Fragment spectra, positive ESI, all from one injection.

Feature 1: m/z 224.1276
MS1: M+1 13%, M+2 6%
high, over 50%: m/z 206.117 [C12H16NO2+ loss of H2O]; 224.127 [precursor]
mid, 15 to 50%: m/z 178.122 [C11H16NO+ loss of CH2O2]; 123.067 [C7H9NO+•]; 109.052 [C6H7NO+•]; 122.060 [C7H8NO+ loss of C5H10O2]
low, up to 15%: m/z 140.070 [C7H10NO2+ loss of C5H8O]; 136.075 [C8H10NO+ loss of C4H8O2]; 114.134; 63.013
Identity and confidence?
Composition C12H18NO3+; not identified further. Confidence 1.00. Retention time: 217 s. CE 35.

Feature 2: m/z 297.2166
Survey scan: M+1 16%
high, over 50%: m/z 72.080 [C4H10N+]
mid, 15 to 50%: m/z 297.217 [precursor]; 279.206 [C16H27N2O2+ loss of H2O]; 280.190 [C16H26NO3+ loss of NH3]
low, up to 15%: m/z 70.065 [C4H8N+]; 183.138 [C11H19O2+ loss of C5H10N2O]; 279.232; 95.085 [C7H11+]; 93.069 [C7H9+]; 67.054 [C5H7+]
What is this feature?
Composition C16H29N2O3+; not identified further. Confidence 0.99. Retention time: 218 s. CE 35.
Structure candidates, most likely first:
  Moxisylyte, CC(=O)Oc1cc(C(C)C)c(OCCN(C)C)cc1C as [M+NH4]+ (0.05)
  C=C(CCCCCC(=O)O)C(=C)CC(=O)NCCCCN as [M+H]+ (in silico) (0.05)
  none of these (0.90)

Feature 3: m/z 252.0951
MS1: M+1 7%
high, over 50%: m/z 252.095 [precursor]
low, up to 15%: m/z 234.085 [C9H13N3NaO3+ loss of H2O]; 206.153; 112.046; 82.065 [C5H8N+ loss of C4H7N2NaO4]
Identity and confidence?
Composition C9H15N3NaO4+; not identified further. This ion alone may not settle the call. Confidence 0.96. Retention time: 224 s. CE 35.

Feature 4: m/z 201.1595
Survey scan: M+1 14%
high, over 50%: m/z 201.159 [precursor]
low, up to 15%: m/z 55.054 [C4H7+ loss of C6H14N2O2]; 124.111 [C8H14N+ loss of C2H7NO2]; 183.149 [C10H19N2O+ loss of H2O]; 184.133 [C10H18NO2+ loss of NH3]; 107.085 [C8H11+ loss of C2H10N2O2]; 67.054 [C5H7+ loss of C5H14N2O2]; 79.054 [C6H7+ loss of C4H14N2O2]; 83.085 [C6H11+ loss of C4H10N2O2]; 81.070 [C6H9+ loss of C4H12N2O2]
Identity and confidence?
Composition C10H21N2O2+; not identified further. Confidence 0.98. Retention time: 226 s. CE 35.

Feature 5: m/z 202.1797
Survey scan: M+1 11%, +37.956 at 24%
high, over 50%: m/z 142.159 [C9H20N+ loss of C2H4O2]
low, up to 15%: m/z 55.054 [C4H7+ loss of C7H17NO2]; 202.179 [precursor]; 83.085 [C6H11+ loss of C5H13NO2]; 69.070 [C5H9+ loss of C6H15NO2]; 57.070 [C4H9+ loss of C7H15NO2]; 82.050; 174.973; 196.973; 53.978
Annotation?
Ion C11H24NO2+, likely [M+H]+ of C11H23NO2; structure open. Confidence 0.98. Retention time: 227 s. CE 35.

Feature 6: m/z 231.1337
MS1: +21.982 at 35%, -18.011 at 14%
high, over 50%: m/z 70.065 [C4H8N+ loss of C6H11NO4]; 112.075 [C6H10NO+ loss of C4H9NO3]
low, up to 15%: m/z 175.107 [C7H15N2O3+ loss of C3H4O]; 115.086 [C5H11N2O+ loss of C5H8O3]; 57.033 [C3H5O+ loss of C7H14N2O3]; 148.147; 165.189; 203.929
Identity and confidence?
Ion C10H19N2O4+, likely [M+H]+ of C10H18N2O4; structure open. Class: Carboxylic acids and derivatives. Confidence 0.97. Retention time: 231 s. CE 35.
Structure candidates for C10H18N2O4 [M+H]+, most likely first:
  CCC(=O)NCCCC(NC(C)=O)C(=O)O (in silico) (0.09)
  CCC(=O)NC(CCCNC(C)=O)C(=O)O (in silico) (0.07)
  none of these (0.84)

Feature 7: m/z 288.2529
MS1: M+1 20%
high, over 50%: m/z 288.253 [precursor]
mid, 15 to 50%: m/z 69.070 [C5H9+]; 81.070 [C6H9+]; 83.085 [C6H11+]; 235.205 [C16H27O+ loss of 2 H2O + NH3]; 217.194 [C16H25+ loss of H9NO3]; 95.085 [C7H11+ loss of C9H23NO3]; 97.101 [C7H13+ loss of C9H21NO3]
low, up to 15%: m/z 135.116 [C10H15+ loss of C6H19NO3]; 253.215 [C16H29O2+ loss of H2O + NH3]
Best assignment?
Composition C16H34NO3+; not identified further. Confidence 0.99. Retention time: 232 s. CE 35.

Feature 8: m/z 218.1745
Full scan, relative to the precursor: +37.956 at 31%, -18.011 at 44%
high, over 50%: m/z 158.154 [C9H20NO+ loss of C2H4O2]; 218.175 [precursor]
mid, 15 to 50%: m/z 200.164 [C11H22NO2+ loss of H2O]; 205.763
low, up to 15%: m/z 211.035; 140.143 [C9H18N+ loss of C2H6O3]; 93.952; 70.065 [C4H8N+ loss of C7H16O3]
What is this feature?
Ion C11H24NO3+, likely [M+H]+ of C11H23NO3; structure open. Class: Carboxylic acids and derivatives. Confidence 0.97. Retention time: 235 s. CE 35.

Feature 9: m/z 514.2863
high, over 50%: m/z 270.108 [C11H16N3O5+]; 86.060 [C4H8NO+]; 213.086 [C9H13N2O4+]; 86.096 [C5H12N+]
mid, 15 to 50%: m/z 89.059 [C4H9O2+]; 355.198 [C18H29NO6+•]; 256.165 [C12H22N3O3+]; 415.255; 383.192 [C19H29NO7+•]; 177.112 [C8H17O4+]
Which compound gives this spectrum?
Ion C23H40N5O8+, likely [M+H]+ of C23H39N5O8; structure open. Class: Carboxylic acids and derivatives. Confidence 0.96. Retention time: 238 s. CE 35.

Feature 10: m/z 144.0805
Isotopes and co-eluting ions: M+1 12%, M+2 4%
high, over 50%: m/z 144.080 [precursor]
mid, 15 to 50%: m/z 117.069 [C9H9+ loss of HCN]
low, up to 15%: m/z 115.054 [C9H7+ loss of CH3N]; 117.057 [C8H7N+•]; 91.054 [C7H7+ loss of C3H3N]; 84.080; 98.096; 116.062 [C9H8+•]; 102.900; 128.049 [C9H6N+ loss of CH4]
What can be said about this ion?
Composition C10H10N+; not identified further. Confidence 1.00. Retention time: 240 s. CE 35.

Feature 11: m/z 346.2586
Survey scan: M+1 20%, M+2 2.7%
high, over 50%: m/z 60.044 [C2H6NO+]
mid, 15 to 50%: m/z 346.258 [precursor]
low, up to 15%: m/z 160.133 [C8H18NO2+ loss of C10H18O3]; 173.117 [C9H17O3+ loss of C9H19NO2]; 232.154 [C11H22NO4+ loss of C7H14O]; 211.132; 196.133; 142.122 [C8H16NO+]; 109.101 [C8H13+]; 214.143
Annotation?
Best formula C18H35NO5 as [M+H]+; not identified further. Retention time: 242 s. CE 35.

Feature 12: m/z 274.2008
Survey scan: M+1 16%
high, over 50%: m/z 214.180 [C12H24NO2+ loss of C2H4O2]; 274.201 [precursor]
low, up to 15%: m/z 95.085 [C7H11+ loss of C7H17NO4]; 140.107 [C8H14NO+ loss of C6H14O3]; 57.070 [C4H9+]; 158.117 [C8H16NO2+ loss of C6H12O2]; 196.169 [C12H22NO+ loss of C2H6O3]; 72.080; 97.101; 81.070
Which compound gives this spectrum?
Ion C14H28NO4+, likely [M+H]+ of C14H27NO4; structure open. Confidence 0.95. Retention time: 243 s. CE 35.

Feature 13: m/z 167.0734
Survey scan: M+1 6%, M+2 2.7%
high, over 50%: m/z 91.021 [C3H7OS+ loss of C3H8O2]; 149.063 [C6H13O2S+ loss of H2O]
mid, 15 to 50%: m/z 167.073 [precursor]; 62.990 [CH3OS+ loss of C5H12O2]; 73.010 [C3H5S+ loss of C3H10O3]
low, up to 15%: m/z 89.005 [C3H5OS+ loss of C3H10O2]; 84.959; 59.049 [C3H7O+ loss of C3H8O2S]; 61.010 [C2H5S+ loss of C4H10O3]
What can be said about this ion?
Ion C6H15O3S+, likely [M+H]+ of C6H14O3S; structure open. Confidence 0.99. Retention time: 244 s. CE 35.
Structure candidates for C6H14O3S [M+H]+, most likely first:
  3-(3-hydroxypropylsulfinyl)propan-1-ol, O=S(CCCO)CCCO (in silico) (0.09)
  1-(2-hydroxypropylsulfinyl)propan-2-ol, CC(O)CS(=O)CC(C)O (0.05)
  3-(3-hydroxypropylsulfanyl)propane-1,2-diol, OCCCSCC(O)CO (in silico) (0.03)
  none of these (0.83)

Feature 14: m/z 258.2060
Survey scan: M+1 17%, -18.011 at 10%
high, over 50%: m/z 258.206 [precursor]; 240.195 [C14H26NO2+ loss of H2O]
mid, 15 to 50%: m/z 86.096 [C5H12N+ loss of C9H16O3]; 84.080 [C5H10N+ loss of C9H18O3]
low, up to 15%: m/z 95.085 [C7H11+ loss of C7H17NO3]; 202.777; 92.901; 157.895
Which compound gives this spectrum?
Ion formula probably C14H28NO3+. Confidence 0.86. Retention time: 250 s. CE 35.
Structure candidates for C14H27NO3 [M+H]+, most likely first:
  CC1(C)CN(CC2(O)CCCCC2)CC(CO)O1 (0.12)
  none of these (0.88)

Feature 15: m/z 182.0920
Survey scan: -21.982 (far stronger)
high, over 50%: m/z 95.060 [C5H7N2+ loss of C3H5NO2]; 182.092 [precursor]; 107.060 [C6H7N2+ loss of C2H5NO2]
mid, 15 to 50%: m/z 150.066 [C7H8N3O+ loss of CH4O]; 56.049 [C3H6N+ loss of C5H6N2O2]; 80.049 [C5H6N+ loss of C3H6N2O2]; 55.041; 116.053; 95.017
low, up to 15%: m/z 160.130
What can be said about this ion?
Ion C8H12N3O2+, likely [M+H]+ of C8H11N3O2; structure open. Confidence 0.94. Retention time: 251 s. CE 35.

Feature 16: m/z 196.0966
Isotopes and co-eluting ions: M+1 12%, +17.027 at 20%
high, over 50%: m/z 150.091 [C9H12NO+ loss of CH2O2]
mid, 15 to 50%: m/z 178.086 [C10H12NO2+ loss of H2O]; 196.096 [precursor]
low, up to 15%: m/z 140.070 [C7H10NO2+ loss of C3H4O]; 123.068; 146.939; 117.057; 77.898; 94.894; 59.932
Best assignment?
Ion C10H14NO3+, likely [M+H]+ of C10H13NO3; structure open. Class: Pyridines and derivatives. Confidence 0.98. Retention time: 252 s. CE 35.
Structure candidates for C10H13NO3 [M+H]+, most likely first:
  Cc1ccc(O)c(CCCC(=O)O)n1 (in silico) (0.09)
  4-(6-methoxy-2-pyridinyl)butanoic acid, COc1cccc(CCCC(=O)O)n1 (0.04)
  none of these (0.87)

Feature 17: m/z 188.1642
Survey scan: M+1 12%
high, over 50%: m/z 128.143 [C8H18N+ loss of C2H4O2]
mid, 15 to 50%: m/z 69.070 [C5H9+ loss of C5H13NO2]
low, up to 15%: m/z 55.054 [C4H7+ loss of C6H15NO2]; 188.164 [precursor]; 153.127; 83.085; 118.902; 164.001; 119.038
Identity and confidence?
Ion C10H22NO2+, likely [M+H]+ of C10H21NO2; structure open. Class: Carboxylic acids and derivatives. Confidence 0.99. Retention time: 253 s. CE 35.

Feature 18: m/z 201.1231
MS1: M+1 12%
high, over 50%: m/z 59.060 [C2H7N2+ loss of C7H10O3]; 70.065 [C4H8N+ loss of C5H9NO3]
mid, 15 to 50%: m/z 143.081 [C6H11N2O2+ loss of C3H6O]
low, up to 15%: m/z 72.081 [C4H10N+ loss of C5H7NO3]; 184.169; 201.123 [precursor]; 85.101; 61.001
Annotation?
Composition C9H17N2O3+; not identified further. Confidence 0.99. Retention time: 253 s. CE 35.

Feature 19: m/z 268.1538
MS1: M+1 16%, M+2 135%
high, over 50%: m/z 268.154 [precursor]; 250.143 [C14H20NO3+ loss of H2O]; 232.133 [C14H18NO2+ loss of 2 H2O]; 204.138 [C13H18NO+ loss of CH2O2 + H2O]
mid, 15 to 50%: m/z 149.083 [C9H11NO+•]; 186.781; 123.068 [C7H9NO+•]; 113.087
Identity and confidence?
Ion C14H22NO4+, likely [M+H]+ of C14H21NO4; structure open. Confidence 0.90. Retention time: 254 s. CE 35.

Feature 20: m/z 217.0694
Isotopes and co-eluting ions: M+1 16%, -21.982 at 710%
high, over 50%: m/z 217.069 [precursor]; 84.044 [C4H6NO+ loss of C4H4N3NaO]; 130.049 [C6H7N2Na+•]
mid, 15 to 50%: m/z 87.983; 134.962; 175.836; 155.070; 182.137; 87.082; 123.857
Best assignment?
Ion C8H10N4NaO2+, likely [M+Na]+ of C8H10N4O2; structure open. This ion alone may not settle the call. Confidence 0.92. Retention time: 263 s. CE 35.

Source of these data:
Organism or sample type: Homo sapiens
Instrument: Obitrap ID-X Tribrid
Material: tibial bone
Time: 872 days post-mortem
Decomposition stage: Skeletonised
Clinical group: deceased body donor
Method: HILIC, positive ESI, metabolomics
Project: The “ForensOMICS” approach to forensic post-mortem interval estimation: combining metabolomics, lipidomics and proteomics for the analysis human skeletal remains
